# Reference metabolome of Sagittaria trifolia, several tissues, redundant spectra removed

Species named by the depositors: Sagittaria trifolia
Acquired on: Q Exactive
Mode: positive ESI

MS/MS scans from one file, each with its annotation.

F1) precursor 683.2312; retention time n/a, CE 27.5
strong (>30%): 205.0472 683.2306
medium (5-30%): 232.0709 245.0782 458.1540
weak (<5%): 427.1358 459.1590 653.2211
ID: No confident match or formula.

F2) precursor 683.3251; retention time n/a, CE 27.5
strong (>30%): 521.2723 [C26H42NaO9+] 683.3262 [C32H52NaO14+ precursor]
medium (5-30%): 522.2756 665.2211
ID: Composition C32H52NaO14+; not identified further.
Structure candidates for C32H52O14 [M+Na]+, most likely first: CC1(C(=O)OC2OC(CO)C(O)C(O)C2O)CCCC2(C)C3CCC4CC3(CCC12)CC4(CO)OC1OC(CO)C(O)C(O)C1O (19%); CC1(C(=O)OC2OC(CO)C(O)C(O)C2O)CCCC2(C)C3CCC4(OC5OC(CO)C(O)C(O)C5O)CC3(CCC12)CC4(C)O (4%); other (77%)

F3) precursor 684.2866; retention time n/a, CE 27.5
strong (>30%): 137.0598 [C8H9O2+] 163.0755 [C10H11O2+] 175.0754 [C11H11O2+]
medium (5-30%): 71.0499 [C4H7O+] 85.0290 [C4H5O2+] 103.0548 [C8H7+] 129.0549 [C6H9O3+] 131.0493 [C9H7O+] 147.0804 [C10H11O+] 161.0598 [C10H9O2+] 187.0754 [C12H11O2+] 199.0749 [C13H11O2+] 219.0803 [C16H11O+] 231.0806 [C17H11O+] 251.1066 [C17H15O2+] 279.1028 [C18H15O3+] 291.1021 [C19H15O3+] 311.1277 [C19H19O4+] 323.1278 [C20H19O4+] 325.1437 [C20H21O4+] 341.1389 [C20H21O5+]
weak (<5%): 132.0569
ID: C32H46NO15+; most likely C32H42O15 as [M+NH4]+. No structure assigned.
Structure candidates for C32H42O15 [M+NH4]+, most likely first: COc1cc(C2Oc3c(OC)cc(C=CCOC4OC(COC5OC(C)C(O)C(O)C5O)C(O)C(O)C4O)cc3C2CO)ccc1O (in silico) (6%); COc1cc(C2Oc3c(OC)cc(C=CCOC4OC(CO)C(O)C(O)C4O)cc3C2COC2OC(C)C(O)C(O)C2O)ccc1O (in silico) (4%); other (90%)

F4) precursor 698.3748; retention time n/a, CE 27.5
strong (>30%): 536.3217 [C29H46NO8+] 698.3741 [C35H56NO13+ precursor]
medium (5-30%): 55.0552 [C4H7+] 61.0292 [C2H5O2+] 67.0551 [C5H7+] 79.0550 [C6H7+] 81.0705 [C6H9+] 85.0291 [C4H5O2+] 91.0547 [C7H7+] 93.0704 [C7H9+] 95.0497 [C6H7O+] 105.0704 [C8H9+] 119.0856 [C9H11+] 131.0858 [C10H11+] 137.0599 [C8H9O2+] 145.1013 [C11H13+] 161.0600 [C10H9O2+] 161.0961 [C11H13O+] 273.1848 [C18H25O2+] 291.1958 [C18H27O3+] 518.3107 [C29H44NO7+] 537.3254
ID: Composition C35H56NO13+; not identified further.

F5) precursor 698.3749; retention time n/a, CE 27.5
strong (>30%): 536.3220 [C29H46NO8+] 698.3745 [C35H56NO13+ precursor]
medium (5-30%): 61.0286 [C2H5O2+] 67.0544 [C5H7+] 79.0549 [C6H7+] 81.0706 [C6H9+] 85.0291 [C4H5O2+] 91.0396 [C3H7O3+] 91.0548 [C7H7+] 93.0705 [C7H9+] 95.0497 [C6H7O+] 97.0290 [C5H5O2+] 105.0703 [C8H9+] 107.0860 [C8H11+] 119.0859 [C9H11+] 137.0598 [C8H9O2+] 161.0599 [C10H9O2+] 273.1848 [C18H25O2+] 291.1956 [C18H27O3+] 518.3120 [C29H44NO7+] 537.3237 680.3660 [C35H54NO12+ loss of H2O]
ID: Composition C35H56NO13+; not identified further.

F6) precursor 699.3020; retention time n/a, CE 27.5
strong (>30%): 667.2760 [C37H39N4O8+ loss of CH4O] 699.2982 [C38H43N4O9+ precursor]
medium (5-30%): 57.0343 [C3H5O+] 67.0551 [C5H7+] 75.0449 [C3H7O2+] 79.0549 [C6H7+] 81.0705 [C6H9+] 91.0550 [C7H7+] 93.0705 [C7H9+] 95.0861 [C7H11+] 105.0704 [C8H9+] 121.1015 [C9H13+] 134.0603 [C8H8NO+] 184.0734 [C9H12O4+•] 241.1442 335.2579 502.3621 617.2387 [C36H33N4O6+ loss of C2H10O3] 635.2507 [C36H35N4O7+ loss of C2H8O2] 649.2653 [C37H37N4O7+ loss of CH6O2] 668.2809
weak (<5%): 86.0971 [C5H12N+]
ID: C38H43N4O9+; most likely C38H42N4O9 as [M+H]+. No structure assigned.
Structure candidates for C38H42N4O9 [M+H]+, most likely first: COC(=O)CCC1=C(CC(=O)OC)c2cc3[nH]c(cc4nc(cc5[nH]c(cc1n2)c(CCC(=O)OC)c5CC(=O)OC)C(C)(C)C4=O)c(C)c3C (8%); COC(=O)CCC1=C(CC(=O)OC)c2cc3[nH]c(cc4nc(cc5[nH]c(cc1n2)c(CCC(=O)OC)c5CC(=O)OC)C(=O)C4(C)C)c(C)c3C (6%); other (86%)

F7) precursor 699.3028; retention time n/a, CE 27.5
strong (>30%): 635.2503 [C36H35N4O7+ loss of C2H8O2]
medium (5-30%): 473.1978 487.2201 [C24H31N4O7+] 488.2229 [C33H30NO3+] 501.1908 [C30H29O7+] 515.2079 [C31H31O7+] 516.2142 [C29H30N3O6+] 533.2178 547.2361 575.2296 [C33H35O9+] 607.2513 636.2529 667.2745
weak (<5%): 237.1382 471.2260 499.2104 502.1997 517.2198 699.2957 [C38H43N4O9+ precursor]
ID: C38H43N4O9+; most likely C38H42N4O9 as [M+H]+. No structure assigned. Class: Tetrapyrroles and derivatives.
Structure candidates for C38H42N4O9 [M+H]+, most likely first: COC(=O)CCC1=C(CC(=O)OC)c2cc3[nH]c(cc4nc(cc5[nH]c(cc1n2)c(CCC(=O)OC)c5CC(=O)OC)C(C)(C)C4=O)c(C)c3C (9%); COC(=O)CCC1=C(CC(=O)OC)c2cc3[nH]c(cc4nc(cc5[nH]c(cc1n2)c(CCC(=O)OC)c5CC(=O)OC)C(=O)C4(C)C)c(C)c3C (5%); CCc1c(C)c2cc3[nH]c(cc4nc(c(C(=O)C(=O)OC)c5nc(cc1[nH]2)C(C)=C5C(=O)OC)C(CCC(=O)OC)C4C)c(C)c3CC(=O)OC (in silico) (5%); CCc1c(C)c2cc3[nH]c(cc4nc(c(C(C(=O)OC)C(=O)OC)c5nc(cc1[nH]2)C(C)=C5C(=O)OC)C(CCC(=O)OC)C4C)c(C)c3C=O (in silico) (4%); other (77%)

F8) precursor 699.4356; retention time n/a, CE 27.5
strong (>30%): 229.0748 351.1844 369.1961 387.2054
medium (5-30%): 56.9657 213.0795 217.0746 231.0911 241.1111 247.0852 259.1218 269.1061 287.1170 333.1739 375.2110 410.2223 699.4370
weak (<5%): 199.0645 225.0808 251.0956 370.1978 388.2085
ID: Unassigned.

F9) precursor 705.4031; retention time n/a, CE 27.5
strong (>30%): 705.4028 [C33H62NaO14+ precursor]
medium (5-30%): 543.3502 [C27H52NaO9+]
weak (<5%): 184.0740 185.0429 347.0937 544.3526
ID: C33H62NaO14+; most likely C33H62O14 as [M+Na]+. No structure assigned. Class: Glycerolipids.

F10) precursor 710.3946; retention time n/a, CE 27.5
strong (>30%): 93.0705 [C7H9+] 351.2531 [C21H35O4+]
medium (5-30%): 57.0344 [C3H5O+] 67.0551 [C5H7+] 79.0549 [C6H7+] 81.0706 [C6H9+] 91.0548 [C7H7+] 95.0861 [C7H11+] 105.0703 [C8H9+] 107.0860 [C8H11+] 119.0858 [C9H11+] 121.1016 [C9H13+] 131.0858 [C10H11+] 133.1013 [C10H13+] 135.1169 [C10H15+] 145.1013 [C11H13+] 147.1169 [C11H15+] 159.1167 [C12H15+] 241.1959 [C18H25+] 259.2059 [C18H27O+] 277.2166 [C18H29O2+] 513.3060 [C27H45O9+]
ID: C33H60NO15+; most likely C33H56O15 as [M+NH4]+. No structure assigned.

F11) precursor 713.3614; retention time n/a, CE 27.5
strong (>30%): 70.0659 [C4H8N+] 155.0815 [C7H11N2O2+]
medium (5-30%): 74.0607 [C3H8NO+] 127.0867 [C6H11N2O+] 130.0653 [C9H8N+] 159.0916 [C10H11N2+] 195.0916 [C13H11N2+] 212.1027 [C9H14N3O3+] 238.1184 [C11H16N3O3+] 256.1292 [C11H18N3O4+] 309.1567 327.1691 485.2505 491.2611 [C23H35N6O6+] 509.2721 [C23H37N6O7+] 513.2459 [C25H33N6O6+] 582.2665 [C28H36N7O7+] 600.2776 [C28H38N7O8+] 685.3688 [C33H49N8O8+ loss of CO] 695.3511 [C34H47N8O8+ loss of H2O] 713.3611 [C34H49N8O9+ precursor]
weak (<5%): 281.1601 [C12H25O7+]
ID: C34H49N8O9+; most likely C34H48N8O9 as [M+H]+. No structure assigned.

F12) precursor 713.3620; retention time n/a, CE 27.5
strong (>30%): 70.0659 [C4H8N+] 155.0815 [C7H11N2O2+]
medium (5-30%): 74.0608 [C3H8NO+] 127.0867 [C6H11N2O+] 130.0653 [C9H8N+] 159.0915 [C10H11N2+] 195.0919 [C13H11N2+] 212.1025 [C9H14N3O3+] 238.1186 [C11H16N3O3+] 256.1296 [C11H18N3O4+] 309.1561 [C14H21N4O4+] 327.1695 485.2517 491.2610 [C23H35N6O6+] 509.2718 [C23H37N6O7+] 513.2455 [C25H33N6O6+] 582.2650 600.2755 685.3646 695.3514 [C34H47N8O8+ loss of H2O] 713.3635 [C34H49N8O9+ precursor]
weak (<5%): 132.0808 [C9H10N+]
ID: C34H49N8O9+; most likely C34H48N8O9 as [M+H]+. No structure assigned. Class: Carboxylic acids and derivatives.

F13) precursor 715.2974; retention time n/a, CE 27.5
strong (>30%): 683.2709 [C37H39N4O9+ loss of CH4O] 715.2976 [C38H43N4O10+ precursor]
medium (5-30%): 565.2448
weak (<5%): 69.9353 95.0864 [C7H11+] 253.1339 [C16H17N2O+] 409.2037 [C26H25N4O+] 423.2196 [C27H27N4O+] 437.1976 449.1977 451.2187 [C21H31N4O7+] 477.1920 507.2180 [C33H31O5+] 509.2560 [C31H33N4O3+] 525.2538 [C36H33N2O2+] 536.2303 [C30H34NO8+] 593.2402 597.2663 625.2653 [C35H37N4O7+ loss of C3H6O3] 651.2466 [C36H35N4O8+ loss of C2H8O2] 665.2584 684.2789
ID: C38H43N4O10+; most likely C38H42N4O10 as [M+H]+. No structure assigned.
Structure candidates for C38H42N4O10 [M+H]+, most likely first: COC(=O)CCc1c(C)c2cc3nc(cc4nc(cc5[nH]c(cc1[nH]2)c(CCC(=O)OC)c5C)C(C)(CC(=O)OC)C4=O)C(C)(CC(=O)OC)C3=O (12%); COC(=O)CCc1c(CC(=O)OC)c2cc3nc(cc4nc(cc5[nH]c(cc1[nH]2)c(CCC(=O)OC)c5CC(=O)OC)C(C)(C)C4=O)C(C)(C)C3=O (4%); COC(=O)CCc1c(CC(=O)OC)c2cc3nc(cc4nc(cc5[nH]c(cc1[nH]2)c(CCC(=O)OC)c5CC(=O)OC)C(C)(C)C4=O)C(=O)C3(C)C (3%); other (81%)

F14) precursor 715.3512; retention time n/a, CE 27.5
strong (>30%): 715.3503 [C33H56NaO15+ precursor]
medium (5-30%): 553.2980 [C27H46NaO10+]
weak (<5%): 66.9040 66.9349 185.0431 [C6H10NaO5+] 201.0374 [C6H10NaO6+] 203.0527 [C6H12NaO6+] 259.0798 [C9H16NaO7+] 317.0833 319.1012 [C11H20NaO9+] 331.1005 [C12H20NaO9+] 347.0967 [C14H19O10+] 363.0903 [C12H20NaO11+] 365.1073 [C14H21O11+] 397.8881 421.1321 [C15H26NaO12+] 483.2211 [C22H36NaO10+] 493.1535 [C18H30NaO14+] 508.5522 521.1859 535.2026 [C23H35O14+] 621.9971
ID: C33H56NaO15+; most likely C33H56O15 as [M+Na]+. No structure assigned.

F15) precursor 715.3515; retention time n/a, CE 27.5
strong (>30%): 715.3511 [C33H56NaO15+ precursor]
medium (5-30%): 553.2986 [C27H46NaO10+]
weak (<5%): 203.0533 [C6H12NaO6+] 259.0785 [C9H16NaO7+] 347.0951 [C12H20NaO10+] 365.1054 [C12H22NaO11+] 391.2461 [C21H36NaO5+] 421.1336 554.2985
ID: C33H56NaO15+; most likely C33H56O15 as [M+Na]+. No structure assigned.

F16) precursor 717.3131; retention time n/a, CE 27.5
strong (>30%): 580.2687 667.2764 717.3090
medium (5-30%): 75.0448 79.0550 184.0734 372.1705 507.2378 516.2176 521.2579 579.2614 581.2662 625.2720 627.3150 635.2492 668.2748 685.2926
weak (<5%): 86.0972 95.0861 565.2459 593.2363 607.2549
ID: Unassigned.

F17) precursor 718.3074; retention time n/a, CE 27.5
strong (>30%): 137.0598 [C8H9O2+] 219.1016 [C13H15O3+] 367.1541 [C22H23O5+]
medium (5-30%): 91.0547 [C7H7+] 122.0364 151.0753 [C9H11O2+] 174.0677 189.0910 [C12H13O2+] 201.0909 [C13H13O2+] 317.1169 [C21H17O3+] 397.1645 [C23H25O6+] 473.1950 491.2070 [C29H31O7+] 521.2182 [C30H33O8+]
weak (<5%): 85.0288 129.0699 213.0912 [C14H13O2+] 259.0959 349.1436 [C22H21O4+] 379.1540 [C23H23O5+] 385.1647 [C22H25O6+] 503.2093
ID: C36H48NO14+; most likely C36H44O14 as [M+NH4]+. No structure assigned.

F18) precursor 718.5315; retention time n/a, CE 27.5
strong (>30%): 57.0708 [C4H9+] 89.0603 [C4H9O2+] 133.0861 [C6H13O3+]
medium (5-30%): 71.0864 [C5H11+] 73.0656 [C4H9O+] 85.1018 [C6H13+] 87.0447 [C4H7O2+] 117.0914 [C6H13O2+] 177.1122 [C8H17O4+] 184.0732 199.2058 [C13H27O+] 221.1384 [C10H21O5+] 243.2320 [C15H31O2+] 287.2580 [C17H35O3+]
weak (<5%): 99.1175 131.0705 [C6H11O3+] 155.1801 161.1176 701.5079 [C35H73O13+ loss of NH3] 718.5343 [C35H76NO13+ precursor]
ID: C35H76NO13+; most likely C35H72O13 as [M+NH4]+. No structure assigned. Class: Organooxygen compounds.
Structure candidates for C35H72O13 [M+NH4]+, most likely first: CCCCCCCCCCCOCCOCCOCCOCCOCCOCCOCCOCCOCCOCCOCCOCCO (48%); other (52%)

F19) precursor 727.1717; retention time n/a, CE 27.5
strong (>30%): 317.0653 [C16H13O7+]
medium (5-30%): 69.0343 [C4H5O+] 81.0342 [C5H5O+] 85.0290 [C4H5O2+] 109.0288 [C6H5O2+] 127.0391 [C6H7O3+] 302.0419 [C15H10O7+•] 479.1183 [C22H23O12+]
weak (<5%): 87.0083 [C3H3O3+] 97.0289 153.0182 [C7H5O4+] 274.0472 285.0393 318.0688
ID: C31H35O20+; most likely C31H34O20 as [M+H]+. No structure assigned.

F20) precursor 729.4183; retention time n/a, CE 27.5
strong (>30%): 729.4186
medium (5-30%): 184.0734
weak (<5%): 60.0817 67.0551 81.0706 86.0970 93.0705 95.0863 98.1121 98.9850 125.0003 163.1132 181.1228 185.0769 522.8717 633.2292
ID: No confident match or formula.

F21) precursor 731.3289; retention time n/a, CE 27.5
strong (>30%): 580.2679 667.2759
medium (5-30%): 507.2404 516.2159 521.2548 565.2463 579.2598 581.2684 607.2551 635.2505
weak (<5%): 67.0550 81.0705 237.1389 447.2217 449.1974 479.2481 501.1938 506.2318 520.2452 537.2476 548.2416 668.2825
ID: Unassigned.

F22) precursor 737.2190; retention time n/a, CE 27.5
strong (>30%): 72.0816 [C4H10N+] 163.0390 [C9H7O3+] 295.0447 [C13H11O8+] 309.0757 [C18H13O5+] 337.0705 [C19H13O6+] 425.1705 [C23H25N2O6+] 575.1870 [C27H31N2O12+]
medium (5-30%): 89.0392 [C7H5+] 89.1079 [C4H13N2+] 117.0338 [C8H5O+] 135.0441 [C8H7O2+] 137.0598 [C8H9O2+] 145.0284 [C9H5O2+] 221.0597 [C15H9O2+] 249.0548 [C16H9O3+] 263.0703 [C17H11O3+] 266.0571 277.0507 [C17H9O4+] 294.0522 [C17H10O5+•] 311.0914 [C18H15O5+] 408.1443 [C23H22NO6+] 737.2186 [C36H37N2O15+ precursor]
ID: C36H37N2O15+; most likely C36H36N2O15 as [M+H]+. No structure assigned.

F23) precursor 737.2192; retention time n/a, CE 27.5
strong (>30%): 72.0816 [C4H10N+] 163.0391 [C9H7O3+] 309.0756 [C18H13O5+] 575.1871 [C27H31N2O12+]
medium (5-30%): 89.0391 [C7H5+] 117.0337 [C8H5O+] 135.0442 [C8H7O2+] 145.0285 [C9H5O2+] 221.0597 [C15H9O2+] 235.0754 [C16H11O2+] 249.0548 [C16H9O3+] 263.0705 [C17H11O3+] 266.0573 425.1707 [C23H25N2O6+] 737.2168 [C36H37N2O15+ precursor]
weak (<5%): 89.1079 [C4H13N2+] 201.0540 [C12H9O3+] 248.0462 295.0439 310.0797 337.0704 [C19H13O6+] 408.1451 [C23H22NO6+]
ID: C36H37N2O15+; most likely C36H36N2O15 as [M+H]+. No structure assigned.

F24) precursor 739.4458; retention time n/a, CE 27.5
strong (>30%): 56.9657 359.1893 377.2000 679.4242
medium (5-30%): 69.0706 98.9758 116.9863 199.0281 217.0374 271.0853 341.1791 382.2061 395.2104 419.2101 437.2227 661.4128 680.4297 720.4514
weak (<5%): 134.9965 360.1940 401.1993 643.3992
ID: No confident match or formula.

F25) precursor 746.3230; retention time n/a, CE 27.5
strong (>30%): 249.1121 [C14H17O4+]
medium (5-30%): 159.0805 [C11H11O+] 187.0754 [C12H11O2+] 267.1228 [C14H19O5+]
weak (<5%): 131.0857 [C10H11+] 189.0911 204.0782 250.1154
ID: C34H52NO17+; most likely C34H48O17 as [M+NH4]+. No structure assigned. Class: Lignan glycosides.
